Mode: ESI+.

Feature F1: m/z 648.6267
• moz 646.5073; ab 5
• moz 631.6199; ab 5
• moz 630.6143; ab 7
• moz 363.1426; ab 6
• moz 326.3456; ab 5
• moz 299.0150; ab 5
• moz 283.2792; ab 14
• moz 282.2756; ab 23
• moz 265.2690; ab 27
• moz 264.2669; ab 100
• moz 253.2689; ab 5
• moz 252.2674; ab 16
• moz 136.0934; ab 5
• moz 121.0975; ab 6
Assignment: ceramide; Cer 18:1;O2/24:1; C42H81NO3; [M+H]+. tR 10.0 min.
Fragment ions: 630.6143 C42H80NO2+ (loss of H2O) | 264.2669 C18H34N+ | 252.2674 C17H34N+

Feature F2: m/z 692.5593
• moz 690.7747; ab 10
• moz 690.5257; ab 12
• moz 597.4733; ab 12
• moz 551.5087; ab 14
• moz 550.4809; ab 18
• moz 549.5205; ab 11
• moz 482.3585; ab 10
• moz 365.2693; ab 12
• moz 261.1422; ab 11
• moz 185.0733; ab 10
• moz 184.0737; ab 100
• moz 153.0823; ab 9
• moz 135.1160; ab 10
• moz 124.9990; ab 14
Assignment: [M+H]+ of PC O-30:0, C38H78NO7P (rule-based lipid annotation). tR 10.3 min.
Fragment ions: 549.5205 C36H69O3+ (loss of C2H10NO4P) | 482.3585 C24H53NO6P+ | 365.2693 C22H37O4+ | 135.1160 C10H15+ | 124.9990 C2H6O4P+

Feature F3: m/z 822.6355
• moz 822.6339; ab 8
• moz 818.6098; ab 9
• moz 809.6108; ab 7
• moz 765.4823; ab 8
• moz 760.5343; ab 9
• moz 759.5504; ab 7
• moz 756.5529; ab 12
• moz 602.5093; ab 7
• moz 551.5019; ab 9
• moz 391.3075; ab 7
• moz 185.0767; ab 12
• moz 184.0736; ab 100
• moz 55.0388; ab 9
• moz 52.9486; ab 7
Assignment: Lipid: PC O-40:5 (C48H88NO7P, [M+H]+). tR 8.4 min.
Fragment ions: 822.6339 C48H89NO7P+ (precursor) | 551.5019 C35H67O4+

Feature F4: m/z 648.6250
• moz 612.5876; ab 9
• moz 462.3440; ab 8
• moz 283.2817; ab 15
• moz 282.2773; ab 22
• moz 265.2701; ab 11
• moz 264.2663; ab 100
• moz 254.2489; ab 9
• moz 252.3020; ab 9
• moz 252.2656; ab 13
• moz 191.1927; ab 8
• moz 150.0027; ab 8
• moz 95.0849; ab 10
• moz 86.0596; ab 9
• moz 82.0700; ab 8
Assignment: Lipid: Cer 18:1;O2/24:1 (C42H81NO3, [M+H]+). Double-bond positions are not determined. tR 10.5 min.
Fragment ions: 282.2773 C18H36NO+ | 264.2663 C18H34N+ | 254.2489 C16H32NO+ | 252.2656 C17H34N+ | 95.0849 C7H11+ | 86.0596 C4H8NO+

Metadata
Acquired on: maXis
Study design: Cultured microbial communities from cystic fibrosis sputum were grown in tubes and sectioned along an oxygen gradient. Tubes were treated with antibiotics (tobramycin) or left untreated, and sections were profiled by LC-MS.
Run details: run type: blank
Dataset: 3D WinCF Tubes
Tags: cystic fibrosis
